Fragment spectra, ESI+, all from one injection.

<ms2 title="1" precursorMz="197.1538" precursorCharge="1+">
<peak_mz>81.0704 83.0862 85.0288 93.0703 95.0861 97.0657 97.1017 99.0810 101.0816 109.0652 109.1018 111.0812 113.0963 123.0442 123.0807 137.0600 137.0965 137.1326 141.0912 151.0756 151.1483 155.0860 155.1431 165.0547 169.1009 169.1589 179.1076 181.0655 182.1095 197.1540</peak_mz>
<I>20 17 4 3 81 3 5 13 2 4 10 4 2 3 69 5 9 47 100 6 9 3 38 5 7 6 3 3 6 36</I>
<ann>"C6H9+" "C6H11+" "C4H5O2+" "" "C7H11+" "" "C7H13+" "C6H11O+" "" "C7H9O+" "C8H13+" "C7H11O+" "" "" "C8H11O+" "" "C9H13O+" "C10H17+" "C8H13O2+" "" "C11H19+" "" "C10H19O+" "" "" "C11H21O+" "" "" "" "C12H21O2+ precursor"</ann>
</ms2>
Ion formula C12H21O2+; adduct and structure open. Estimated probability 1.00. RT = 574 s

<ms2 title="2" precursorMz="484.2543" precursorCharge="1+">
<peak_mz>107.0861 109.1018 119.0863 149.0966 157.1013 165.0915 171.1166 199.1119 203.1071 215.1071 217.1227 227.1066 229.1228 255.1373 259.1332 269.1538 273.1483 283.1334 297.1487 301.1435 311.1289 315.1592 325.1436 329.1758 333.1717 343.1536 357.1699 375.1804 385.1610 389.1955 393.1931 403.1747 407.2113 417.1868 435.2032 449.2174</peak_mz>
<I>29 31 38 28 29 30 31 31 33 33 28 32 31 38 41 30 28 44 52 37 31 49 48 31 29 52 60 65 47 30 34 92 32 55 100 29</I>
<ann>"C8H11+" "C8H13+" "C9H11+" "C10H13O+" "C12H13+" "C10H13O2+" "C13H15+" "C14H15O+" "C13H15O2+" "C14H15O2+" "C14H17O2+" "C15H15O2+" "C15H17O2+" "" "C16H19O3+" "" "C17H21O3+" "" "" "" "" "" "" "" "C19H25O5+" "" "C21H25O5+" "C21H27O6+" "" "" "C21H29O7+" "" "" "" "C23H31O8+" "C24H33O8+"</ann>
</ms2>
Likely formula C24H34O9 ([M+NH4]+, ion C24H38NO9+). Estimated probability 0.95. RT = 589 s

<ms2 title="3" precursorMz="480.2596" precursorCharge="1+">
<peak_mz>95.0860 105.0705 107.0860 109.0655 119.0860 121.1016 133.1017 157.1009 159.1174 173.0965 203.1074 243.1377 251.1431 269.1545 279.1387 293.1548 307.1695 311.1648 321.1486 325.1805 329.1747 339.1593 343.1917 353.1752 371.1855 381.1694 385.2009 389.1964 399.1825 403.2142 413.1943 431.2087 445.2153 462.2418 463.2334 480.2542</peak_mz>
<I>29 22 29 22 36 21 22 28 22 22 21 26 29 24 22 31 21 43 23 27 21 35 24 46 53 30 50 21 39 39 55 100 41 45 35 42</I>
<ann>"C7H11+" "C8H9+" "C8H11+" "C7H9O+" "C9H11+" "C9H13+" "C10H13+" "C12H13+" "C12H15+" "C12H13O+" "C13H15O2+" "C16H19O2+" "C18H19O+" "C18H21O2+" "" "" "" "" "" "" "C20H25O4+" "" "C21H27O4+" "C22H25O4+" "C22H27O5+" "C23H25O5+" "C23H29O5+" "C22H29O6+" "C23H27O6+" "C23H31O6+" "" "C24H31O7+" "" "" "C25H35O8+" ""</ann>
</ms2>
Likely formula C25H34O8 ([M+NH4]+, ion C25H38NO8+). Estimated probability 0.96. RT = 595 s

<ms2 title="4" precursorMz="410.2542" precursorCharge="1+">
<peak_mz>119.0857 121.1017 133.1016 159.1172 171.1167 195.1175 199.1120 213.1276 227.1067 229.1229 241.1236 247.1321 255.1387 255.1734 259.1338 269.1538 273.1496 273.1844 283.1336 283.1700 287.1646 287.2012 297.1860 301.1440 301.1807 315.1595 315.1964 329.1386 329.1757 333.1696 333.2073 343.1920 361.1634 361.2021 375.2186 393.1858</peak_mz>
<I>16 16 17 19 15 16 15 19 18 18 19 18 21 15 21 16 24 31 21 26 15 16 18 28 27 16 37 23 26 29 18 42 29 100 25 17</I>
<ann>"C9H11+" "C9H13+" "C10H13+" "C12H15+" "C13H15+" "C15H15+" "C14H15O+" "C15H17O+" "" "" "" "" "" "" "" "" "" "" "" "C19H23O2+" "" "C19H27O2+" "C20H25O2+" "" "C19H25O3+" "C19H23O4+" "C20H27O3+" "" "C20H25O4+" "C19H25O5+" "C20H29O4+" "C21H27O4+" "" "C21H29O5+" "C22H31O5+" ""</ann>
</ms2>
Likely formula C22H32O6 ([M+NH4]+, ion C22H36NO6+). Estimated probability 0.99. RT = 599 s

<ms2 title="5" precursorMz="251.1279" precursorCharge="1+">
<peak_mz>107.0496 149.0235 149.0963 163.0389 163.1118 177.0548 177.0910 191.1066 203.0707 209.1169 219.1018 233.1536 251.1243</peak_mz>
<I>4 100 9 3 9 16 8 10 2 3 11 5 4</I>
<ann>"" "C8H5O3+" "C10H13O+" "" "C11H15O+" "C10H9O3+" "C11H13O2+" "C12H15O2+" "" "" "C13H15O3+" "" ""</ann>
</ms2>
Likely formula C14H18O4 ([M+H]+, ion C14H19O4+). Likely class: Benzene and substituted derivatives. Estimated probability 0.93. RT = 604 s

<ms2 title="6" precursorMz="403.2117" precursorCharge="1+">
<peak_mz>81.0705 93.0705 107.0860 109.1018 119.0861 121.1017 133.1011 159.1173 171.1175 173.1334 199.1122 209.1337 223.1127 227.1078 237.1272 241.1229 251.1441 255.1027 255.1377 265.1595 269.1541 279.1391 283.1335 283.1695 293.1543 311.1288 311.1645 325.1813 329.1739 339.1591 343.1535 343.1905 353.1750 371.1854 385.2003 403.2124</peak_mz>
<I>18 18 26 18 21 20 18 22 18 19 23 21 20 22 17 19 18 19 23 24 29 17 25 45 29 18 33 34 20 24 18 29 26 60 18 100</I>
<ann>"C6H9+" "C7H9+" "C8H11+" "C8H13+" "C9H11+" "C9H13+" "C10H13+" "C12H15+" "C13H15+" "C13H17+" "C14H15O+" "C16H17+" "C16H15O+" "C15H15O2+" "C17H17O+" "C16H17O2+" "C18H19O+" "C16H15O3+" "" "C19H21O+" "C18H21O2+" "" "C18H19O3+" "C19H23O2+" "C20H21O2+" "" "C20H23O3+" "C21H25O3+" "" "C21H23O4+" "" "C21H27O4+" "C22H25O4+" "C22H27O5+" "" "C23H31O6+ precursor"</ann>
</ms2>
Ion formula C23H31O6+; adduct and structure open. Estimated probability 1.00. RT = 604 s

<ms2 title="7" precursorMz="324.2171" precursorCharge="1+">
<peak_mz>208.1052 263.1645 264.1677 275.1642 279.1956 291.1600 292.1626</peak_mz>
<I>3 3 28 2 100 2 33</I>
<ann>"" "" "" "" "C17H27O3+" "" ""</ann>
</ms2>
Ion formula C18H30NO4+; adduct and structure open. Estimated probability 0.99. RT = 609 s

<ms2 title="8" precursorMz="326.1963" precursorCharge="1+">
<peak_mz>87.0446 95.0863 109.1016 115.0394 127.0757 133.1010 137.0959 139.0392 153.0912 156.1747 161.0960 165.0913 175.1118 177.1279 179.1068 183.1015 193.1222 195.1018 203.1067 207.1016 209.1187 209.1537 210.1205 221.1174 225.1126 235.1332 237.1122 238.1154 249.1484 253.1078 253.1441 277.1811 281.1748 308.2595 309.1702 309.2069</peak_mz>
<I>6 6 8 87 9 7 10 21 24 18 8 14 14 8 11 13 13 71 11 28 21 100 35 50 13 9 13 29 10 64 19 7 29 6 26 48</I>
<ann>"C4H7O2+" "C7H11+" "C8H13+" "C5H7O3+" "C7H11O2+" "C10H13+" "C9H13O+" "C7H7O3+" "C9H13O2+" "C10H22N+" "C11H13O+" "C10H13O2+" "C12H15O+" "C12H17O+" "C11H15O2+" "C10H15O3+" "C12H17O2+" "C11H15O3+" "" "C12H15O3+" "C12H17O3+" "C13H21O2+" "" "C13H17O3+" "C12H17O4+" "C14H19O3+" "C13H17O4+" "" "C15H21O3+" "C13H17O5+" "C14H21O4+" "" "C16H25O4+" "" "C17H25O5+" ""</ann>
</ms2>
Best ion formula, uncertain: C17H28NO5+. Estimated probability 0.88. RT = 614 s

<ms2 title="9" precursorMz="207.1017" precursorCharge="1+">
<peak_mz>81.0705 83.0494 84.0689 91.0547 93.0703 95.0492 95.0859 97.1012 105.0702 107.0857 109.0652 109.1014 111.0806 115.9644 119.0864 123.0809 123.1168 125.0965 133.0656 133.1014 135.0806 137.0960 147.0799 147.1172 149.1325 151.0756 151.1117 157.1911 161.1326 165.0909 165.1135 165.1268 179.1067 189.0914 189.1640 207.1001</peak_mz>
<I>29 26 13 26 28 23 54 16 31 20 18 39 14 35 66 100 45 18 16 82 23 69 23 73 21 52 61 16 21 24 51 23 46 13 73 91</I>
<ann>"C6H9+" "C5H7O+" "" "C7H7+" "C7H9+" "C6H7O+" "C7H11+" "" "C8H9+" "C8H11+" "C7H9O+" "C8H13+" "C7H11O+" "" "C9H11+" "C8H11O+" "C9H15+" "C8H13O+" "C9H9O+" "C10H13+" "C9H11O+" "C9H13O+" "" "" "" "C9H11O2+" "C10H15O+" "" "" "C10H13O2+" "" "" "C11H15O2+" "C12H13O2+" "" "C12H15O3+ precursor"</ann>
</ms2>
Ion formula C12H15O3+; adduct and structure open. Estimated probability 0.99. May be an in-source fragment of scan 8. RT = 615 s

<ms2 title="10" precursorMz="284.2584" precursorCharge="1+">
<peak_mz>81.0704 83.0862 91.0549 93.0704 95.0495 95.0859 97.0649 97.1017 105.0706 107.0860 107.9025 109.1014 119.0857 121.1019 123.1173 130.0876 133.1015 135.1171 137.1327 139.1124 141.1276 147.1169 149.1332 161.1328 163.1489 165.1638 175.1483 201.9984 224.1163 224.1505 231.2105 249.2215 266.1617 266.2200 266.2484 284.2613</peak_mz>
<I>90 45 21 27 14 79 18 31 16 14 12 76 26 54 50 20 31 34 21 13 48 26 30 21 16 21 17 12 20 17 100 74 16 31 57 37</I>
<ann>"C6H9+" "C6H11+" "C7H7+" "C7H9+" "C6H7O+" "C7H11+" "C6H9O+" "C7H13+" "C8H9+" "C8H11+" "" "C8H13+" "C9H11+" "C9H13+" "C9H15+" "C6H12NO2+" "C10H13+" "C10H15+" "C10H17+" "C9H15O+" "C9H17O+" "C11H15+" "C11H17+" "" "" "C12H21+" "" "" "" "" "C17H27+" "C17H29O+" "" "" "C17H32NO+" "C17H34NO2+ precursor"</ann>
</ms2>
Ion formula C17H34NO2+; adduct and structure open. Estimated probability 1.00. RT = 617 s

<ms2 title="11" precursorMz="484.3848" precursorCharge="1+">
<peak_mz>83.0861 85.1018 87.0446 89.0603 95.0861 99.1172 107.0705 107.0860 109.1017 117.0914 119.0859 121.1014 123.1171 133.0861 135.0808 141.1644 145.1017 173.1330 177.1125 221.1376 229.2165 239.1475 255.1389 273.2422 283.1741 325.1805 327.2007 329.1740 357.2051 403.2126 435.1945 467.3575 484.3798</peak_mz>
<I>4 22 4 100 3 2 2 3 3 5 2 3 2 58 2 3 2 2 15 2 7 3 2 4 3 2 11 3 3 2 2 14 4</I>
<ann>"" "C6H13+" "C4H7O2+" "C4H9O2+" "" "" "" "" "" "C6H13O2+" "" "" "" "C6H13O3+" "" "" "" "" "C8H17O4+" "" "C14H29O2+" "" "" "" "" "" "" "" "" "" "" "C24H51O8+" ""</ann>
</ms2>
Likely formula C24H50O8 ([M+NH4]+, ion C24H54NO8+). Likely class: Organooxygen compounds. Estimated probability 0.99. RT = 619 s.
Ranked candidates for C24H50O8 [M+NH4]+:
0.50 CCCCCCCCCCOCCOCCOCCOCCOCCOCCOCCO
0.50 something else

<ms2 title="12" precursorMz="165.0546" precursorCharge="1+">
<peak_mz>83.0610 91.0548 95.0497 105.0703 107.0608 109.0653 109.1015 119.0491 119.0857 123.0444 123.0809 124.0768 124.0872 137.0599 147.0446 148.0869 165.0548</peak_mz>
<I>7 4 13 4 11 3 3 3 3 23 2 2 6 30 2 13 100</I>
<ann>"" "C7H7+" "C6H7O+" "" "" "" "" "C8H7O+" "" "C7H7O2+" "" "" "" "C8H9O2+" "C9H7O2+" "" "C9H9O3+ precursor"</ann>
</ms2>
Ion formula C9H9O3+; adduct and structure open. Estimated probability 1.00. RT = 621 s

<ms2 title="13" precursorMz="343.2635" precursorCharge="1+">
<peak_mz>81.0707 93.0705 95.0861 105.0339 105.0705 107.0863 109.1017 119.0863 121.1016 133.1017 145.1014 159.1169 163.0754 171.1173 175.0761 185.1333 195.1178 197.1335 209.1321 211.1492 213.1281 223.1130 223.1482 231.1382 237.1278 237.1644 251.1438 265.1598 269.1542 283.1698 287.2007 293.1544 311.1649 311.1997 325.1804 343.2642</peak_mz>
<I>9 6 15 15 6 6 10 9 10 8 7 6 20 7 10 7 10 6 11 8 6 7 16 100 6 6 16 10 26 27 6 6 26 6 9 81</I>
<ann>"C6H9+" "C7H9+" "C7H11+" "C7H5O+" "C8H9+" "C8H11+" "C8H13+" "C9H11+" "C9H13+" "C10H13+" "C11H13+" "C12H15+" "C10H11O2+" "C13H15+" "C11H11O2+" "C14H17+" "" "C15H17+" "" "C16H19+" "C15H17O+" "" "" "C15H19O2+" "" "" "" "" "" "" "C19H27O2+" "" "" "" "" "C23H35O2+ precursor"</ann>
</ms2>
Ion formula C23H35O2+; adduct and structure open. Estimated probability 0.98. RT = 631 s

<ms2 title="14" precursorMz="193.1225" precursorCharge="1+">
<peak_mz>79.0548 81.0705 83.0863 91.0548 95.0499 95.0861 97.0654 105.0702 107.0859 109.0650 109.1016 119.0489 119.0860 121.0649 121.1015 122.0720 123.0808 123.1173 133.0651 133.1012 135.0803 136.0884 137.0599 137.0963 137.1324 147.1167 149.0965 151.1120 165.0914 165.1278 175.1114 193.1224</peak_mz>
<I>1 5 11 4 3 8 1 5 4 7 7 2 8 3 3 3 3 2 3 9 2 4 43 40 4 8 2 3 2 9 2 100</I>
<ann>"" "C6H9+" "C6H11+" "C7H7+" "C6H7O+" "C7H11+" "" "C8H9+" "C8H11+" "C7H9O+" "C8H13+" "C8H7O+" "C9H11+" "C8H9O+" "C9H13+" "" "C8H11O+" "C9H15+" "C9H9O+" "C10H13+" "C9H11O+" "" "C8H9O2+" "C9H13O+" "C10H17+" "C11H15+" "" "C10H15O+" "" "C11H17O+" "" "C12H17O2+ precursor"</ann>
</ms2>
Ion formula C12H17O2+; adduct and structure open. Estimated probability 1.00. RT = 632 s

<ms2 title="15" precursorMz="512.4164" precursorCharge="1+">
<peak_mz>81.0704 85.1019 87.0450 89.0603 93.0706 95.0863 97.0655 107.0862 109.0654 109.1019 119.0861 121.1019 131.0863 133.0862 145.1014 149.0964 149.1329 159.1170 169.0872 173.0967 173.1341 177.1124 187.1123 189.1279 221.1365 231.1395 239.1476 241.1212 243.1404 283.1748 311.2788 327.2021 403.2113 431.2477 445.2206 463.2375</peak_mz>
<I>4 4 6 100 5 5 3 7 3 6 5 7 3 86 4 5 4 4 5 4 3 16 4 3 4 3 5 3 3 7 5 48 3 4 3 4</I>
<ann>"" "C6H13+" "C4H7O2+" "C4H9O2+" "C7H9+" "C7H11+" "" "C8H11+" "" "C8H13+" "C9H11+" "C9H13+" "" "C6H13O3+" "" "C10H13O+" "C11H17+" "C12H15+" "C9H13O3+" "C12H13O+" "" "C8H17O4+" "C13H15O+" "" "" "" "" "" "" "" "" "C14H31O8+" "" "" "" ""</ann>
</ms2>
Likely formula C26H54O8 ([M+NH4]+, ion C26H58NO8+). Estimated probability 0.91. RT = 635 s.
Ranked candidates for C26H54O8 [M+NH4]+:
0.30 Dodecylheptaglycol, CCCCCCCCCCCCOCCOCCOCCOCCOCCOCCOCCO
0.05 CCCCCCCCCCC(C)OCCOCCOCCOCCOCCOCCOCCO (in silico)
0.65 something else

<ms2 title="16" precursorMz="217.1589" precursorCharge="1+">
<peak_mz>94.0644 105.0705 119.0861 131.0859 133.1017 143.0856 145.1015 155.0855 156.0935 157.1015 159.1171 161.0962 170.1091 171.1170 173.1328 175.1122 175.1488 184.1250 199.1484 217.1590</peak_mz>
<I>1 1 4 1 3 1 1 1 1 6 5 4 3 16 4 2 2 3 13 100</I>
<ann>"" "C8H9+" "C9H11+" "C10H11+" "C10H13+" "C11H11+" "C11H13+" "C12H11+" "" "C12H13+" "C12H15+" "C11H13O+" "C13H14+•" "C13H15+" "C13H17+" "C12H15O+" "C13H19+" "C14H16+•" "C15H19+" "C15H21O+ precursor"</ann>
</ms2>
Ion formula C15H21O+; adduct and structure open. Estimated probability 1.00. RT = 637 s

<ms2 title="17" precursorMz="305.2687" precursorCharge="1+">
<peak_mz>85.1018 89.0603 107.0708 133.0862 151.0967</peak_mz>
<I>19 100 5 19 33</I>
<ann>"C6H13+" "" "C4H11O3+" "" "C6H15O4+"</ann>
</ms2>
Ion formula C17H37O4+; adduct and structure open. Estimated probability 1.00. RT = 638 s

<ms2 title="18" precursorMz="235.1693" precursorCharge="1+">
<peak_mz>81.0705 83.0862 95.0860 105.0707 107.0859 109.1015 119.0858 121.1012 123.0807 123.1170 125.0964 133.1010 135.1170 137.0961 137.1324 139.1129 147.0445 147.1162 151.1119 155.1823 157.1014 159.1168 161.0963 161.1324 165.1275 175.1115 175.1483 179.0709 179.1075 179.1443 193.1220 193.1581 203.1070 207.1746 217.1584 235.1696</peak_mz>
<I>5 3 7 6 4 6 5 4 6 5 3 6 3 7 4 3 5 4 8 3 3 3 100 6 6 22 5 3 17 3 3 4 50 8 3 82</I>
<ann>"C6H9+" "" "C7H11+" "C8H9+" "" "C8H13+" "C9H11+" "" "C8H11O+" "C9H15+" "" "C10H13+" "" "C9H13O+" "C10H17+" "" "" "" "C10H15O+" "" "" "" "C11H13O+" "C12H17+" "C11H17O+" "C12H15O+" "C13H19+" "" "C11H15O2+" "" "" "" "" "C14H23O+" "" "C15H23O2+ precursor"</ann>
</ms2>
Ion formula C15H23O2+; adduct and structure open. Estimated probability 1.00. RT = 639 s

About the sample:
Source given for the study: environmental samples
Acquired on: Q Exactive
Extract: solid-phase extraction, PPL cartridge
Material: seawater dissolved organic matter
Setting: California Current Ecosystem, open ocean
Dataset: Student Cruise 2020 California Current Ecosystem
